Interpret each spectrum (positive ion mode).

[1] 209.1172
95.085 <3> "C7H11+";
109.101 <2>;
125.096 <5> "C8H13O+ (C4H4O2 lost)";
131.049 <5> "C9H7O+ (C3H10O2 lost)";
135.080 <61> "C9H11O+ (C3H6O2 lost)";
135.117 <5> "C10H15+ (C2H2O3 lost)";
153.127 <7> "C10H17O+ (C2O2 lost)";
191.179 <6>;
202.077 <18>;
209.117 <100> "C12H17O3+ precursor"
-> Composition C12H17O3+; not identified further. Confidence 0.99. tR 2.6 min. Energy setting: 23.

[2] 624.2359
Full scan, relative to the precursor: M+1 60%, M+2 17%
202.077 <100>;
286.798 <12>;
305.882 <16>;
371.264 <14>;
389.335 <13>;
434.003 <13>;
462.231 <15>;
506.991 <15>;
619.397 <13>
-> Unknown. tR 2.6 min. Energy setting: 23.

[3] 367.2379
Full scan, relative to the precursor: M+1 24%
176.143 <66> "C12H18N+ (piece *C(CC)(Cc1ccccc1)N(C)C)";
190.086 <28> "C11H12NO2+ (piece *C(=O)c1ccc(N2CCOCC2)cc1)";
202.078 <12>;
228.970 <2>;
294.186 <26> "C20H24NO+ (C3H7NO lost)";
322.180 <22> "C21H24NO2+ (C2H7N lost)";
367.238 <100> "C23H31N2O2+ precursor"
-> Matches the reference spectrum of 2-Benzyl-2-dimethylamino-1-(4-morpholinophenyl)-1-butanone. Formula C23H30N2O2, ion [M+H]+, structure CCC(Cc1ccccc1)(C(=O)c1ccc(N2CCOCC2)cc1)N(C)C. tR 2.6 min. Energy setting: 23.

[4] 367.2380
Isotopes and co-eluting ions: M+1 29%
99.002 <8>;
168.103 <7>;
176.143 <58> "C12H18N+ (piece *C(CC)(Cc1ccccc1)N(C)C)";
190.087 <21> "C11H12NO2+ (piece *C(=O)c1ccc(N2CCOCC2)cc1)";
294.185 <21> "C20H24NO+ (C3H7NO lost)";
302.019 <7>;
322.181 <26> "C21H24NO2+ (C2H7N lost)";
332.411 <9>;
367.238 <100> "C23H31N2O2+ precursor"
-> Best structure, with high confidence: 2-Benzyl-2-dimethylamino-1-(4-morpholinophenyl)-1-butanone, CCC(Cc1ccccc1)(C(=O)c1ccc(N2CCOCC2)cc1)N(C)C (C23H30N2O2, [M+H]+). Confidence 0.91. tR 2.8 min. Energy setting: 23.
Possible structures for C23H30N2O2 [M+H]+ (probability): 2-Benzyl-2-dimethylamino-1-(4-morpholinophenyl)-1-butanone, CCC(Cc1ccccc1)(C(=O)c1ccc(N2CCOCC2)cc1)N(C)C 0.91 | none of these 0.09

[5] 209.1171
70.978 <3>;
95.086 <3> "C7H11+";
100.025 <3>;
125.096 <3> "C8H13O+ (C4H4O2 lost)";
131.049 <4> "C9H7O+ (C3H10O2 lost)";
135.080 <70> "C9H11O+ (C3H6O2 lost)";
153.128 <4> "C10H17O+ (C2O2 lost)";
191.178 <2>;
203.180 <3>;
209.117 <100> "C12H17O3+ precursor"
-> Composition C12H17O3+; not identified further. Confidence 0.96. tR 2.8 min. Energy setting: 23.

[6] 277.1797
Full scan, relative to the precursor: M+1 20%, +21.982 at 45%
138.045 <2>;
202.068 <1>;
235.168 <7> "C15H23O2+ (C2H2O lost)";
277.180 <100> "C17H25O3+ precursor"
-> Composition C17H25O3+; not identified further. Confidence 0.92. tR 2.9 min. Energy setting: 23.

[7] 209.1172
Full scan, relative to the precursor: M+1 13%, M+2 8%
62.016 <2>;
135.080 <69> "C9H11O+ (C3H6O2 lost)";
149.023 <3>;
192.939 <2>;
209.117 <100> "C12H17O3+ precursor"
-> Composition C12H17O3+; not identified further. Confidence 0.98. tR 3.0 min. Energy setting: 23.
Possible structures for C12H16O3 [M+H]+ (probability): ethyl 2-(4-methoxyphenyl)propanoate, CCOC(=O)C(C)c1ccc(OC)cc1 0.10 | none of these 0.90

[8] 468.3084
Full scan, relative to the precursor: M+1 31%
83.056 <13>;
104.107 <21> "C5H14NO+";
151.170 <14>;
184.073 <100> "C5H15NO4P+";
189.771 <14>;
228.966 <16>;
450.297 <20> "C22H45NO6P+ (H2O lost)";
468.309 <86> "C22H47NO7P+ precursor"
-> LPC 14:0, C22H46NO7P, [M+H]+; lysophosphatidylcholine by its class-specific fragments. tR 3.5 min. Energy setting: 23.

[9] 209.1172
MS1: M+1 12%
49.941 <3>;
67.943 <3>;
129.113 <3>;
135.080 <69> "C9H11O+ (C3H6O2 lost)";
209.117 <100> "C12H17O3+ precursor"
-> Composition C12H17O3+; not identified further. Confidence 0.99. tR 3.5 min. Energy setting: 23.

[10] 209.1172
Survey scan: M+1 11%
56.073 <3>;
66.002 <2>;
135.080 <72> "C9H11O+ (C3H6O2 lost)";
209.117 <100> "C12H17O3+ precursor"
-> Composition C12H17O3+; not identified further. Confidence 0.98. tR 3.7 min. Energy setting: 23.

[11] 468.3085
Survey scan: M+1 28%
70.909 <20>;
104.107 <53> "C5H14NO+";
106.899 <18>;
137.987 <19>;
184.074 <68> "C5H15NO4P+";
271.159 <21>;
300.323 <22>;
366.942 <19>;
450.866 <20>;
468.309 <100> "C22H47NO7P+ precursor"
-> Lipid: LPC 14:0 (C22H46NO7P, [M+H]+). tR 3.8 min. Energy setting: 23.

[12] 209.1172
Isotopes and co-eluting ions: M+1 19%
135.080 <74> "C9H11O+ (C3H6O2 lost)";
209.117 <100> "C12H17O3+ precursor"
-> Composition C12H17O3+; not identified further. Confidence 0.99. tR 3.9 min. Energy setting: 23.
Possible structures for C12H16O3 [M+H]+ (probability): ethyl 2-(4-methoxyphenyl)propanoate, CCOC(=O)C(C)c1ccc(OC)cc1 0.10 | none of these 0.90

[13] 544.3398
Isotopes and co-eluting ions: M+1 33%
184.073 <100> "C5H15NO4P+";
202.078 <33>;
308.125 <6> "C12H23NO6P+";
462.679 <5>;
544.339 <13> "C28H51NO7P+ precursor"
-> Composition C28H51NO7P+; not identified further. Class: Glycerophospholipids. Confidence 0.90. tR 3.9 min. Energy setting: 23.

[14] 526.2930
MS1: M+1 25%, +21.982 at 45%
66.901 <27>;
101.858 <25>;
228.969 <33>;
245.062 <24>;
306.242 <28> "C19H32NO2+";
385.274 <100> "C25H37O3+";
397.931 <31>;
430.227 <28> "C25H35O4P+•";
443.421 <28>
-> LPE 22:6, C27H44NO7P, [M+H]+; lysophosphatidylethanolamine by its class-specific fragments. tR 4.0 min. Energy setting: 23.

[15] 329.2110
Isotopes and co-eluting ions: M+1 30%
184.976 <2>;
187.112 <76> "C13H15O+";
229.165 <2>;
252.928 <3>;
269.190 <26> "C19H25O+ (C2H4O2 lost)";
329.211 <100> "C21H29O3+ precursor"
-> Composition C21H29O3+; not identified further. Confidence 0.96. tR 4.1 min. Energy setting: 23.
Possible structures for C21H28O3 [M+H]+ (probability): CCc1c(C)ccc2c1C(=O)CC1C(C)(CC(=O)O)CCCC21C 0.15 | CC(=O)OC1CC(=O)C=C2C=CC3C(C(C)CC4(C)CCCC34)C21 0.04 | none of these 0.81

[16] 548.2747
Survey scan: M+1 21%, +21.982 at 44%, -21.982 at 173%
100.063 <8>;
164.009 <21> "C2H8NNaO4P+";
184.074 <11>;
407.255 <23> "C25H36NaO3+";
430.799 <8>;
466.213 <8>;
501.168 <8>;
505.232 <100> "C25H39NaO7P+ (C2H5N lost)";
515.342 <9>;
548.273 <76> "C27H44NNaO7P+ precursor"
-> Composition C27H44NNaO7P+; not identified further. Class: Glycerophospholipids. Confidence 0.98. tR 4.2 min. Energy setting: 23.

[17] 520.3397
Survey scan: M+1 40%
73.951 <5>;
101.127 <5>;
104.107 <9> "C5H14NO+";
116.900 <7>;
160.917 <5>;
184.073 <100> "C5H15NO4P+";
385.065 <6>;
520.340 <29> "C26H51NO7P+ precursor"
-> [M+H]+ of LPC 18:2, C26H50NO7P (rule-based lipid annotation). tR 4.2 min. Energy setting: 23.

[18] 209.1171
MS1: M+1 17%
135.080 <71> "C9H11O+ (C3H6O2 lost)";
209.117 <100> "C12H17O3+ precursor"
-> Composition C12H17O3+; not identified further. Confidence 0.99. tR 4.2 min. Energy setting: 23.

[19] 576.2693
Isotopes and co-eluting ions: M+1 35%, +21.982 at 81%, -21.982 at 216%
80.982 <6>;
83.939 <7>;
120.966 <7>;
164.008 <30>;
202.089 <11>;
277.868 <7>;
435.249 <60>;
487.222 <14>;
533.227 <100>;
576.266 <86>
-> Not annotated. tR 4.2 min. Energy setting: 23.

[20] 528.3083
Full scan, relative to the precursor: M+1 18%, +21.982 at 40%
133.086 <33>;
228.963 <54>;
236.088 <31>;
238.069 <29>;
353.679 <31>;
387.289 <100> "C25H39O3+";
511.385 <57>
-> LPE 22:5, C27H46NO7P, [M+H]+; lysophosphatidylethanolamine by its class-specific fragments. tR 4.3 min. Energy setting: 23.

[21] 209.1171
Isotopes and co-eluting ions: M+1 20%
135.080 <75> "C9H11O+ (C3H6O2 lost)";
202.078 <8>;
209.117 <100> "C12H17O3+ precursor"
-> Composition C12H17O3+; not identified further. Confidence 0.96. tR 4.4 min. Energy setting: 23.
Possible structures for C12H16O3 [M+H]+ (probability): ethyl 2-(4-methoxyphenyl)propanoate, CCOC(=O)C(C)c1ccc(OC)cc1 0.15 | none of these 0.85

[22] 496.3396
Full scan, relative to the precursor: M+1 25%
104.107 <34> "C5H14NO+";
184.073 <100> "C5H15NO4P+";
478.329 <14> "C24H49NO6P+ (H2O lost)";
496.339 <88> "C24H51NO7P+ precursor"
-> Composition C24H51NO7P+; not identified further. Class: Glycerophospholipids. Confidence 0.99. tR 4.5 min. Energy setting: 23.

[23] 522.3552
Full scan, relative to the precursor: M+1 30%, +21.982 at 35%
184.073 <100> "C5H15NO4P+";
522.357 <15> "C26H53NO7P+ precursor"
-> Composition C26H53NO7P+; not identified further. Class: Glycerophospholipids. Confidence 1.00. tR 4.5 min. Energy setting: 23.

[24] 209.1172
135.080 <67> "C9H11O+ (C3H6O2 lost)";
202.066 <2>;
209.117 <100> "C12H17O3+ precursor"
-> Composition C12H17O3+; not identified further. Confidence 0.93. tR 4.6 min. Energy setting: 23.

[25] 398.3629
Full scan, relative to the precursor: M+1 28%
85.904 <8>;
116.107 <39> "C6H14NO+";
134.118 <69> "C6H16NO2+";
202.090 <14>;
202.197 <10>;
228.970 <9>;
290.018 <8>;
323.295 <8> "C21H39O2+ (C3H9NO lost)";
380.353 <56> "C24H46NO2+ (H2O lost)";
398.363 <100> "C24H48NO3+ precursor"
-> Ion C24H48NO3+, likely [M+H]+ of C24H47NO3; structure open. Class: Fatty Acyls. Confidence 0.97. tR 4.6 min. Energy setting: 23.

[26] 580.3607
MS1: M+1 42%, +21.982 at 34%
72.968 <6>;
86.097 <6> "C5H12N+";
90.945 <7>;
104.107 <14> "C5H14NO+";
181.884 <7>;
184.073 <100> "C5H15NO4P+";
238.880 <6>;
309.353 <7>;
439.340 <7>;
580.359 <70> "C28H55NO9P+ precursor"
-> Composition C28H55NO9P+; not identified further. Class: Glycerophospholipids. Confidence 0.99. tR 4.6 min. Energy setting: 23.

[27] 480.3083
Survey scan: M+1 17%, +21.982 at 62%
228.963 <31>;
267.000 <14>;
305.105 <16>;
339.289 <100> "C21H39O3+";
403.844 <13>
-> [M+H]+ of LPE 18:1, C23H46NO7P (rule-based lipid annotation). tR 4.7 min. Energy setting: 23.

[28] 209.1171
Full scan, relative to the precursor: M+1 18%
135.080 <81> "C9H11O+ (C3H6O2 lost)";
209.117 <100> "C12H17O3+ precursor"
-> Composition C12H17O3+; not identified further. Confidence 0.99. tR 4.8 min. Energy setting: 23.
Possible structures for C12H16O3 [M+H]+ (probability): ethyl 2-(4-methoxyphenyl)propanoate, CCOC(=O)C(C)c1ccc(OC)cc1 0.11 | none of these 0.89

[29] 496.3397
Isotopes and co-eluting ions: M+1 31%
104.107 <41> "C5H14NO+";
184.073 <54> "C5H15NO4P+";
202.066 <2>;
228.965 <2>;
478.329 <15> "C24H49NO6P+ (H2O lost)";
496.339 <100> "C24H51NO7P+ precursor"
-> LPC 16:0, C24H50NO7P, [M+H]+; lysophosphatidylcholine by its class-specific fragments. tR 4.8 min. Energy setting: 23.

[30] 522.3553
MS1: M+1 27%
104.107 <37> "C5H14NO+";
184.073 <70> "C5H15NO4P+";
504.345 <15> "C26H51NO6P+ (H2O lost)";
522.355 <100> "C26H53NO7P+ precursor"
-> lysophosphatidylcholine; LPC 18:1; C26H52NO7P; [M+H]+. tR 4.9 min. Energy setting: 23.

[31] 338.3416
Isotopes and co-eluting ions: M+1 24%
55.081 <3>;
75.880 <3>;
83.085 <3> "C6H11+";
97.101 <4> "C7H13+";
103.135 <4>;
293.061 <3>;
303.304 <7> "C22H39+ (H2O + NH3 lost)";
321.316 <17> "C22H41O+ (NH3 lost)";
338.341 <100> "C22H44NO+ precursor"
-> Composition C22H44NO+; not identified further. Confidence 1.00. tR 5.0 min. Energy setting: 23.

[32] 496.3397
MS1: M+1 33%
104.107 <39> "C5H14NO+";
165.075 <5>;
174.886 <4>;
184.073 <59> "C5H15NO4P+";
240.015 <5>;
267.981 <5>;
283.175 <11>;
342.742 <5>;
478.330 <15> "C24H49NO6P+ (H2O lost)";
496.340 <100> "C24H51NO7P+ precursor"
-> [M+H]+ of LPC 16:0, C24H50NO7P (rule-based lipid annotation). tR 5.0 min. Energy setting: 23.

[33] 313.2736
57.070 <4> "C4H9+";
71.085 <3> "C5H11+";
83.086 <3> "C6H11+";
85.101 <2> "C6H13+";
95.086 <4> "C7H11+";
109.101 <3> "C8H13+";
202.066 <3>;
257.248 <4> "C16H33O2+ (C3H4O lost)";
268.833 <2>;
313.274 <100> "C19H37O3+ precursor"
-> Composition C19H37O3+; not identified further. Class: Glycerolipids. Confidence 0.99. tR 5.0 min. Energy setting: 23.

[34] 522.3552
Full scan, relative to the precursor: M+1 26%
104.107 <41> "C5H14NO+";
125.059 <6> "C7H9O2+";
140.857 <7>;
184.073 <81> "C5H15NO4P+";
316.074 <5>;
348.989 <6>;
445.165 <5>;
504.343 <15> "C26H51NO6P+ (H2O lost)";
522.355 <100> "C26H53NO7P+ precursor"
-> [M+H]+ of LPC 18:1, C26H52NO7P (rule-based lipid annotation). tR 5.1 min. Energy setting: 23.

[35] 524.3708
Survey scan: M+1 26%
104.107 <100> "C5H14NO+";
105.110 <29>;
167.979 <6>;
177.112 <6>;
184.073 <83> "C5H15NO4P+";
185.077 <30>;
186.077 <18>;
327.201 <8>;
465.234 <62>;
508.366 <46>
-> [M+H]+ of LPC 18:0, C26H54NO7P (rule-based lipid annotation). tR 5.2 min. Energy setting: 23.

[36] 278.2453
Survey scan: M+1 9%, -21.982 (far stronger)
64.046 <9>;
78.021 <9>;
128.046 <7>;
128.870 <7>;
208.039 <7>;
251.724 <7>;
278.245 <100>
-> No confident match or formula. tR 5.2 min. Energy setting: 23.

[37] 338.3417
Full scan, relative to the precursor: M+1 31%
88.978 <3>;
152.808 <2>;
202.066 <5>;
219.782 <2>;
303.304 <5> "C22H39+ (H2O + NH3 lost)";
321.315 <11> "C22H41O+ (NH3 lost)";
338.342 <100> "C22H44NO+ precursor"
-> Composition C22H44NO+; not identified further. Confidence 0.99. tR 5.3 min. Energy setting: 23.

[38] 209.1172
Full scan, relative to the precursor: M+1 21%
135.080 <71> "C9H11O+ (C3H6O2 lost)";
209.117 <100> "C12H17O3+ precursor"
-> Composition C12H17O3+; not identified further. Confidence 0.94. tR 5.3 min. Energy setting: 23.
Possible structures for C12H16O3 [M+H]+ (probability): ethyl 2-(4-methoxyphenyl)propanoate, CCOC(=O)C(C)c1ccc(OC)cc1 0.15 | none of these 0.85

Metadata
Organism or sample type: Homo sapiens
Instrument: Thermo Orbitrap Exploris 240
Study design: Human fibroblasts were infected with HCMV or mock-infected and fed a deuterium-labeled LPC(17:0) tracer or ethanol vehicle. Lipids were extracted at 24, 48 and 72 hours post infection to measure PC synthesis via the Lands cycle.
Treatment: mock infection
Time: 48 hours post infection
Material: cultured fibroblast cells
Strain: HFF-hTERT fibroblasts
Sample: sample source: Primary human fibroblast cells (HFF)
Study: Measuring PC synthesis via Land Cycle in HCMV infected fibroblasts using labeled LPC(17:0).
